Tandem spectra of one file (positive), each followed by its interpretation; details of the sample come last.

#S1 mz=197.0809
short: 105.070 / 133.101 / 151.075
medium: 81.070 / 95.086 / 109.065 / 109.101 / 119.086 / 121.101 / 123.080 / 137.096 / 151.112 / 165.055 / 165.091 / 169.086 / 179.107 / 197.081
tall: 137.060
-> Composition C10H13O4+; not identified further. tR 14.4 min.
Fragment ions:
197.081 = precursor
169.086 = C9H13O3+ (loss of CO)
165.055 = C9H9O3+ (loss of CH4O)
137.060 = C8H9O2+ (loss of C2H4O2)
123.080 = C8H11O+ (loss of C2H2O3)
119.086 = C9H11+ (loss of CH2O4)
109.101 = C8H13+ (loss of C2O4)
109.065 = C7H9O+ (loss of C3H4O3)
95.086 = C7H11+
81.070 = C6H9+

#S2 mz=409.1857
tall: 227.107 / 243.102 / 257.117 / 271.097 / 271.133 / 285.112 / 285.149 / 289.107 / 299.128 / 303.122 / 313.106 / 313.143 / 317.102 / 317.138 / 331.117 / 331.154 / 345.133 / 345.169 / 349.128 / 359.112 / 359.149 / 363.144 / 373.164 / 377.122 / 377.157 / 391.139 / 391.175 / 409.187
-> Ion C21H29O8+, likely [M+H]+ of C21H28O8; structure open. tR 14.5 min.
Fragment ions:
409.187 = precursor
391.175 = C21H27O7+ (loss of H2O)
373.164 = C21H25O6+ (loss of 2 H2O)
363.144 = C19H23O7+ (loss of C2H6O)
359.149 = C20H23O6+ (loss of CH6O2)
349.128 = C18H21O7+ (loss of C3H8O)
345.169 = C20H25O5+ (loss of CH2O2 + H2O)
345.133 = C19H21O6+ (loss of C2H8O2)
331.154 = C19H23O5+ (loss of C2H6O3)
331.117 = C18H19O6+ (loss of C3H10O2)
317.138 = C18H21O5+ (loss of C3H8O3)
313.143 = C19H21O4+ (loss of C2H8O4)
303.122 = C17H19O5+
299.128 = C18H19O4+
289.107 = C16H17O5+
285.149 = C18H21O3+
271.133 = C17H19O3+
257.117 = C16H17O3+
243.102 = C15H15O3+
227.107 = C15H15O2+

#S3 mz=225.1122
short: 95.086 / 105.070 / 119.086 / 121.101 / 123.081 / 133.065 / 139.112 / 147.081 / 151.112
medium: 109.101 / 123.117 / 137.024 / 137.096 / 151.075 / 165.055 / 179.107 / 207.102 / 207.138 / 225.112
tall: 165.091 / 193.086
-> Composition C12H17O4+; not identified further. tR 14.5 min.
Fragment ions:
225.112 = precursor
207.102 = C12H15O3+ (loss of H2O)
193.086 = C11H13O3+ (loss of CH4O)
179.107 = C11H15O2+ (loss of CH2O2)
165.091 = C10H13O2+ (loss of C2H4O2)
165.055 = C9H9O3+ (loss of C3H8O)
151.075 = C9H11O2+ (loss of C3H6O2)
147.081 = C10H11O+ (loss of C2H6O3)
139.112 = C9H15O+ (loss of C3H2O3)
137.096 = C9H13O+ (loss of C3H4O3)
137.024 = C7H5O3+ (loss of C5H12O)
133.065 = C9H9O+ (loss of C3H8O3)
123.117 = C9H15+
123.081 = C8H11O+
119.086 = C9H11+
109.101 = C8H13+

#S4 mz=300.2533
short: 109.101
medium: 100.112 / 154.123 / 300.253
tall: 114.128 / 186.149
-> Tentative composition C17H34NO3+. tR 14.5 min.
Fragment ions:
300.253 = precursor
186.149 = C10H20NO2+
154.123 = C9H16NO+
114.128 = C7H16N+
100.112 = C6H14N+

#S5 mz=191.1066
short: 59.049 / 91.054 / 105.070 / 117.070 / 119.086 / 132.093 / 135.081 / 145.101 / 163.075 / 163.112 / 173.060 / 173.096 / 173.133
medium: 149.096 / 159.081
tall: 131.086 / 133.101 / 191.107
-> Composition C12H15O2+; not identified further. tR 14.5 min.
Fragment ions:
191.107 = precursor
173.096 = C12H13O+ (loss of H2O)
163.112 = C11H15O+ (loss of CO)
163.075 = C10H11O2+ (loss of C2H4)
159.081 = C11H11O+ (loss of CH4O)
149.096 = C10H13O+ (loss of C2H2O)
145.101 = C11H13+ (loss of CH2O2)
135.081 = C9H11O+ (loss of C3H4O)
133.101 = C10H13+ (loss of C2H2O2)
131.086 = C10H11+ (loss of C2H4O2)
119.086 = C9H11+ (loss of C3H4O2)
117.070 = C9H9+ (loss of C3H6O2)
105.070 = C8H9+ (loss of C4H6O2)
91.054 = C7H7+
59.049 = C3H7O+

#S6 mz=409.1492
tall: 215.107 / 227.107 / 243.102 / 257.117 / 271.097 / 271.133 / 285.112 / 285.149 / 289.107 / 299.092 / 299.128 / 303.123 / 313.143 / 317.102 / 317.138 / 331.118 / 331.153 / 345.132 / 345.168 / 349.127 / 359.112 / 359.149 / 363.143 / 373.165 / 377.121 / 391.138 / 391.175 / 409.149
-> Ion C20H25O9+, likely [M+H]+ of C20H24O9; structure open. tR 14.5 min.
Fragment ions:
409.149 = precursor
391.138 = C20H23O8+ (loss of H2O)
363.143 = C19H23O7+ (loss of CH2O2)
359.112 = C19H19O7+ (loss of CH6O2)
331.153 = C19H23O5+ (loss of CH2O4)
331.118 = C18H19O6+ (loss of C2H6O3)
317.102 = C17H17O6+ (loss of C3H8O3)
313.143 = C19H21O4+ (loss of CH4O5)
303.123 = C17H19O5+
299.128 = C18H19O4+
299.092 = C17H15O5+
289.107 = C16H17O5+
285.149 = C18H21O3+
285.112 = C17H17O4+
271.133 = C17H19O3+
271.097 = C16H15O4+
257.117 = C16H17O3+
243.102 = C15H15O3+
227.107 = C15H15O2+
215.107 = C14H15O2+

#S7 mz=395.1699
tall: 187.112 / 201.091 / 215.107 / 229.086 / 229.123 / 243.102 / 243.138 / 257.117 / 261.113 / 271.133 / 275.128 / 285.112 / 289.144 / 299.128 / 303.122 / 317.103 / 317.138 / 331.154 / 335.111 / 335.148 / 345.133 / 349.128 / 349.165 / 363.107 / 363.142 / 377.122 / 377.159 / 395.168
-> Ion C20H27O8+, likely [M+H]+ of C20H26O8; structure open. tR 14.5 min.
Fragment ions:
395.168 = precursor
377.159 = C20H25O7+ (loss of H2O)
349.165 = C19H25O6+ (loss of CH2O2)
349.128 = C18H21O7+ (loss of C2H6O)
345.133 = C19H21O6+ (loss of CH6O2)
331.154 = C19H23O5+ (loss of CH2O2 + H2O)
317.138 = C18H21O5+ (loss of C2H6O3)
317.103 = C17H17O6+ (loss of C3H10O2)
299.128 = C18H19O4+ (loss of C2H8O4)
289.144 = C17H21O4+
285.112 = C17H17O4+
275.128 = C16H19O4+
271.133 = C17H19O3+
261.113 = C15H17O4+
257.117 = C16H17O3+
243.138 = C16H19O2+
243.102 = C15H15O3+
229.123 = C15H17O2+
229.086 = C14H13O3+
215.107 = C14H15O2+
201.091 = C13H13O2+
187.112 = C13H15O+

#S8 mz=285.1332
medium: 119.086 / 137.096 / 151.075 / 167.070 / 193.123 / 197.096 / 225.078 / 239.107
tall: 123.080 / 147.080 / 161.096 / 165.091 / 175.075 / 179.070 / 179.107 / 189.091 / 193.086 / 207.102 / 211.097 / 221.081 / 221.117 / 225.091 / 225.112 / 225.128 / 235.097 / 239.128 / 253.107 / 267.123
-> Ion C14H21O6+, likely [M+H]+ of C14H20O6; structure open. tR 14.6 min.
Fragment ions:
267.123 = C14H19O5+ (loss of H2O)
253.107 = C13H17O5+ (loss of CH4O)
239.128 = C13H19O4+ (loss of CH2O2)
235.097 = C13H15O4+ (loss of CH6O2)
225.112 = C12H17O4+ (loss of C2H4O2)
221.117 = C13H17O3+ (loss of CH2O2 + H2O)
221.081 = C12H13O4+ (loss of C2H8O2)
211.097 = C11H15O4+ (loss of C3H6O2)
207.102 = C12H15O3+ (loss of C2H6O3)
193.123 = C12H17O2+ (loss of C2H4O4)
193.086 = C11H13O3+ (loss of C3H8O3)
189.091 = C12H13O2+ (loss of C2H8O4)
179.107 = C11H15O2+
179.070 = C10H11O3+
175.075 = C11H11O2+
167.070 = C9H11O3+
165.091 = C10H13O2+
161.096 = C11H13O+
151.075 = C9H11O2+
147.080 = C10H11O+
137.096 = C9H13O+
123.080 = C8H11O+
119.086 = C9H11+

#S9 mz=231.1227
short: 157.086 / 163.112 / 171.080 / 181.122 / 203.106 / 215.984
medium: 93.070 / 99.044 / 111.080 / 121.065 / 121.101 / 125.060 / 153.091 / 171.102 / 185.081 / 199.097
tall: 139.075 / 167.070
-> Ion C11H19O5+, likely [M+H]+ of C11H18O5; structure open. tR 14.6 min.
Fragment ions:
199.097 = C10H15O4+ (loss of CH4O)
185.081 = C9H13O4+ (loss of C2H6O)
171.102 = C9H15O3+ (loss of C2H4O2)
167.070 = C9H11O3+ (loss of C2H8O2)
153.091 = C9H13O2+ (loss of C2H6O3)
139.075 = C8H11O2+ (loss of C3H8O3)
125.060 = C7H9O2+
121.101 = C9H13+
121.065 = C8H9O+
111.080 = C7H11O+
99.044 = C5H7O2+
93.070 = C7H9+

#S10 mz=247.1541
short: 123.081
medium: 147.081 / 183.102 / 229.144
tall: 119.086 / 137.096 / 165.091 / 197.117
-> Ion C12H23O5+, likely [M+H]+ of C12H22O5; structure open. tR 14.6 min.
Fragment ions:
229.144 = C12H21O4+ (loss of H2O)
197.117 = C11H17O3+ (loss of CH6O2)
183.102 = C10H15O3+ (loss of C2H8O2)
165.091 = C10H13O2+ (loss of C2H10O3)
147.081 = C10H11O+
137.096 = C9H13O+
119.086 = C9H11+

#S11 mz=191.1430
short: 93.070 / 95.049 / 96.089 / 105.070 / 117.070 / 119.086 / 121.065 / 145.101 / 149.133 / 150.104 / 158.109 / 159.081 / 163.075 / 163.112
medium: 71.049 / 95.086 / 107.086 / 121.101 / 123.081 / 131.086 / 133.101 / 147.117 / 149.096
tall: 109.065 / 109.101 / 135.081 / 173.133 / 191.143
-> Composition C13H19O+; not identified further. tR 14.6 min.
Fragment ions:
191.143 = precursor
173.133 = C13H17+ (loss of H2O)
149.133 = C11H17+ (loss of C2H2O)
149.096 = C10H13O+ (loss of C3H6)
147.117 = C11H15+ (loss of C2H4O)
145.101 = C11H13+ (loss of C2H6O)
135.081 = C9H11O+ (loss of C4H8)
133.101 = C10H13+ (loss of C3H6O)
131.086 = C10H11+ (loss of C3H8O)
123.081 = C8H11O+ (loss of C5H8)
121.101 = C9H13+ (loss of C4H6O)
121.065 = C8H9O+ (loss of C5H10)
119.086 = C9H11+ (loss of C4H8O)
109.101 = C8H13+ (loss of C5H6O)
109.065 = C7H9O+ (loss of C6H10)
107.086 = C8H11+ (loss of C5H8O)
105.070 = C8H9+ (loss of C5H10O)
95.086 = C7H11+ (loss of C6H8O)
95.049 = C6H7O+ (loss of C7H12)
71.049 = C4H7O+

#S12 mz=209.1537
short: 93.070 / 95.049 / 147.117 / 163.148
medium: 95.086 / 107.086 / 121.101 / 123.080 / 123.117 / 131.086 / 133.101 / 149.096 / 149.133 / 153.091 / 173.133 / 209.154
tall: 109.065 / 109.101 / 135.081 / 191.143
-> Composition C13H21O2+; not identified further. tR 14.6 min.
Fragment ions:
209.154 = precursor
191.143 = C13H19O+ (loss of H2O)
173.133 = C13H17+ (loss of 2 H2O)
153.091 = C9H13O2+ (loss of C4H8)
149.133 = C11H17+ (loss of C2H4O2)
149.096 = C10H13O+ (loss of C3H8O)
147.117 = C11H15+ (loss of C2H6O2)
135.081 = C9H11O+ (loss of C4H10O)
133.101 = C10H13+ (loss of C3H8O2)
131.086 = C10H11+ (loss of C3H10O2)
123.117 = C9H15+ (loss of C4H6O2)
123.080 = C8H11O+ (loss of C5H10O)
121.101 = C9H13+ (loss of C4H8O2)
109.101 = C8H13+
109.065 = C7H9O+
107.086 = C8H11+
95.086 = C7H11+
93.070 = C7H9+

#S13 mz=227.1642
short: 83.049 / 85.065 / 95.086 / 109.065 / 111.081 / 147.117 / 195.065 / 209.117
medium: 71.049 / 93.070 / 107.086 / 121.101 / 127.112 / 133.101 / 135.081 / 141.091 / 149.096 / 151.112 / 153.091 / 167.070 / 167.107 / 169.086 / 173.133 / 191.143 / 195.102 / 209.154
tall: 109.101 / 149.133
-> Ion C13H23O3+, likely [M+H]+ of C13H22O3; structure open. tR 14.6 min.
Fragment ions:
209.154 = C13H21O2+ (loss of H2O)
191.143 = C13H19O+ (loss of 2 H2O)
173.133 = C13H17+ (loss of 3 H2O)
169.086 = C9H13O3+ (loss of C4H10)
167.107 = C10H15O2+ (loss of C3H8O)
153.091 = C9H13O2+ (loss of C4H10O)
151.112 = C10H15O+ (loss of C3H8O2)
149.133 = C11H17+ (loss of C2H6O3)
149.096 = C10H13O+ (loss of C3H10O2)
147.117 = C11H15+ (loss of C2H8O3)
141.091 = C8H13O2+ (loss of C5H10O)
133.101 = C10H13+ (loss of C3H10O3)
127.112 = C8H15O+
121.101 = C9H13+
109.101 = C8H13+
109.065 = C7H9O+
107.086 = C8H11+
95.086 = C7H11+
93.070 = C7H9+
85.065 = C5H9O+
83.049 = C5H7O+
71.049 = C4H7O+

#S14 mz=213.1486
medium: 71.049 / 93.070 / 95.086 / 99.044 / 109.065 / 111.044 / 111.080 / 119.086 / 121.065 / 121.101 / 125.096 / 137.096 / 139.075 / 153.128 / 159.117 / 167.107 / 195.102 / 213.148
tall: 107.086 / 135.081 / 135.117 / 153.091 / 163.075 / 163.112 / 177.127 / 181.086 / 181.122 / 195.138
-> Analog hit: 5-Dodecanolide | CCCCCCCC1CCCC(=O)O1 | [M+H]+ | delta +13.9793 | +O -H2. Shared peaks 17, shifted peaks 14. Ion C12H21O3+, neutral C12H20O3. The scaffold is a hypothesis. tR 14.6 min.
Fragment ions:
213.148 = precursor
195.138 = C12H19O2+ (loss of H2O)
181.122 = C11H17O2+ (loss of CH4O)
177.127 = C12H17O+ (loss of 2 H2O)
167.107 = C10H15O2+ (loss of C2H6O)
163.112 = C11H15O+ (loss of CH6O2)
153.128 = C10H17O+ (loss of C2H4O2)
153.091 = C9H13O2+ (loss of C3H8O)
139.075 = C8H11O2+ (loss of C4H10O)
137.096 = C9H13O+ (loss of C3H8O2)
135.117 = C10H15+ (loss of C2H6O3)
135.081 = C9H11O+ (loss of C3H10O2)
125.096 = C8H13O+ (loss of C4H8O2)
121.101 = C9H13+ (loss of C3H8O3)
111.080 = C7H11O+
111.044 = C6H7O2+
109.065 = C7H9O+
107.086 = C8H11+
99.044 = C5H7O2+
95.086 = C7H11+
93.070 = C7H9+
71.049 = C4H7O+

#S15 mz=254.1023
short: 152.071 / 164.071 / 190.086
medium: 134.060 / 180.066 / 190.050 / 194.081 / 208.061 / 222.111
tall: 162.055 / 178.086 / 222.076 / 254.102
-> Composition C12H16NO5+; not identified further. tR 14.6 min.
Fragment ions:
254.102 = precursor
222.076 = C11H12NO4+ (loss of CH4O)
208.061 = C10H10NO4+ (loss of C2H6O)
194.081 = C10H12NO3+ (loss of C2H4O2)
190.050 = C10H8NO3+ (loss of C2H8O2)
180.066 = C9H10NO3+ (loss of C3H6O2)
178.086 = C10H12NO2+ (loss of C2H4O3)
162.055 = C9H8NO2+ (loss of C3H8O3)
152.071 = C8H10NO2+
134.060 = C8H8NO+

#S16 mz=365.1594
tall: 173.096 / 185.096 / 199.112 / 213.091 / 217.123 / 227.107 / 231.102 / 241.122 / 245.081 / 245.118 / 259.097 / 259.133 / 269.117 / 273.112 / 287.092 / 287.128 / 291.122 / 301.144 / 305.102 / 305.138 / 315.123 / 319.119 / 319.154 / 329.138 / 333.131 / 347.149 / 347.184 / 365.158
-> Ion C19H25O7+, likely [M+H]+ of C19H24O7; structure open. tR 14.6 min.
Fragment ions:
365.158 = precursor
347.149 = C19H23O6+ (loss of H2O)
329.138 = C19H21O5+ (loss of 2 H2O)
319.154 = C18H23O5+ (loss of CH2O2)
319.119 = C17H19O6+ (loss of C2H6O)
315.123 = C18H19O5+ (loss of CH6O2)
305.138 = C17H21O5+ (loss of C2H4O2)
305.102 = C16H17O6+ (loss of C3H8O)
301.144 = C18H21O4+ (loss of CH2O2 + H2O)
291.122 = C16H19O5+ (loss of C3H6O2)
287.128 = C17H19O4+ (loss of C2H6O3)
287.092 = C16H15O5+ (loss of C3H10O2)
273.112 = C16H17O4+ (loss of C3H8O3)
269.117 = C17H17O3+ (loss of C2H8O4)
259.133 = C16H19O3+
259.097 = C15H15O4+
245.118 = C15H17O3+
245.081 = C14H13O4+
241.122 = C16H17O2+
231.102 = C14H15O3+
227.107 = C15H15O2+
217.123 = C14H17O2+
213.091 = C14H13O2+
199.112 = C14H15O+
185.096 = C13H13O+
173.096 = C12H13O+

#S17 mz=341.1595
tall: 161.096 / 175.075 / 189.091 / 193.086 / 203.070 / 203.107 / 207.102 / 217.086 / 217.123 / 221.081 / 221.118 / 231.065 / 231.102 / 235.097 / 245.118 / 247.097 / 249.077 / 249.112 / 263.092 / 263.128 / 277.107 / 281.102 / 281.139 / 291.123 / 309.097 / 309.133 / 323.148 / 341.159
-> Ion C17H25O7+, likely [M+H]+ of C17H24O7; structure open. tR 14.6 min.
Fragment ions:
341.159 = precursor
309.133 = C16H21O6+ (loss of CH4O)
291.123 = C16H19O5+ (loss of CH6O2)
281.139 = C15H21O5+ (loss of C2H4O2)
281.102 = C14H17O6+ (loss of C3H8O)
277.107 = C15H17O5+ (loss of C2H8O2)
263.128 = C15H19O4+ (loss of C2H6O3)
263.092 = C14H15O5+ (loss of C3H10O2)
249.112 = C14H17O4+ (loss of C3H8O3)
247.097 = C14H15O4+ (loss of C3H10O3)
245.118 = C15H17O3+ (loss of C2H8O4)
235.097 = C13H15O4+
231.102 = C14H15O3+
221.118 = C13H17O3+
221.081 = C12H13O4+
217.123 = C14H17O2+
207.102 = C12H15O3+
203.107 = C13H15O2+
193.086 = C11H13O3+
189.091 = C12H13O2+
175.075 = C11H11O2+
161.096 = C11H13O+

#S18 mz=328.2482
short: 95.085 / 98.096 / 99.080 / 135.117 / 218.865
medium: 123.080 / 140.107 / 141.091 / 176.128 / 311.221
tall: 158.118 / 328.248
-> Level 3: C18H33NO4 | [M+H]+ | CC(C)CC1NC(=O)CCCCCCCC(C)OC(=O)CC1O or isomer. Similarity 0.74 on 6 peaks. tR 14.6 min.
Fragment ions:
328.248 = precursor
176.128 = C8H18NO3+
158.118 = C8H16NO2+
140.107 = C8H14NO+
135.117 = C10H15+
123.080 = C8H11O+

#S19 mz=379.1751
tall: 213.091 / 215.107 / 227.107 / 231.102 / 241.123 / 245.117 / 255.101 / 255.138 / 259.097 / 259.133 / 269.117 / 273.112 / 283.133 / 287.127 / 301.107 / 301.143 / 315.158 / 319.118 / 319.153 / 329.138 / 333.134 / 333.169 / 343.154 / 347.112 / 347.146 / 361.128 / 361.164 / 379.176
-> Ion C20H27O7+, likely [M+H]+ of C20H26O7; structure open. tR 14.7 min.
Fragment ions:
379.176 = precursor
361.164 = C20H25O6+ (loss of H2O)
343.154 = C20H23O5+ (loss of 2 H2O)
333.169 = C19H25O5+ (loss of CH2O2)
333.134 = C18H21O6+ (loss of C2H6O)
329.138 = C19H21O5+ (loss of CH6O2)
319.118 = C17H19O6+ (loss of C3H8O)
301.143 = C18H21O4+ (loss of C2H6O3)
301.107 = C17H17O5+ (loss of C3H10O2)
287.127 = C17H19O4+ (loss of C3H8O3)
283.133 = C18H19O3+ (loss of C2H8O4)
273.112 = C16H17O4+
269.117 = C17H17O3+
259.133 = C16H19O3+
259.097 = C15H15O4+
255.138 = C17H19O2+
245.117 = C15H17O3+
241.123 = C16H17O2+
231.102 = C14H15O3+
227.107 = C15H15O2+
215.107 = C14H15O2+
213.091 = C14H13O2+

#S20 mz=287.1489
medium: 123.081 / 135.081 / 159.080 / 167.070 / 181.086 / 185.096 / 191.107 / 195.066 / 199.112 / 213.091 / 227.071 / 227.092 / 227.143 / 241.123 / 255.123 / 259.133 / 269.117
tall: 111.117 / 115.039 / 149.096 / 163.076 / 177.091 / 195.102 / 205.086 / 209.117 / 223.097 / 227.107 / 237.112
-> Ion C14H23O6+, likely [M+H]+ of C14H22O6; structure open. tR 14.7 min.
Fragment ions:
255.123 = C13H19O5+ (loss of CH4O)
237.112 = C13H17O4+ (loss of CH6O2)
227.092 = C11H15O5+ (loss of C3H8O)
223.097 = C12H15O4+ (loss of C2H8O2)
209.117 = C12H17O3+ (loss of C2H6O3)
205.086 = C12H13O3+ (loss of C2H10O3)
195.102 = C11H15O3+ (loss of C3H8O3)
191.107 = C12H15O2+ (loss of C2H8O4)
185.096 = C13H13O+
181.086 = C10H13O3+
177.091 = C11H13O2+
167.070 = C9H11O3+
159.080 = C11H11O+
149.096 = C10H13O+
135.081 = C9H11O+
123.081 = C8H11O+
115.039 = C5H7O3+
111.117 = C8H15+

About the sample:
Listed for the study as a whole: Synechococcus, environmental samples
MS platform: Q Exactive HF
Preparation in this study: Extracts analysed by reversed-phase LC-MS/MS on a Q Exactive HF in positive mode; triplicate injections.
Method: positive mode LC-MS/MS, Q Exactive HF
Title: DOM Interlab-LCMS 2021 - Lab24
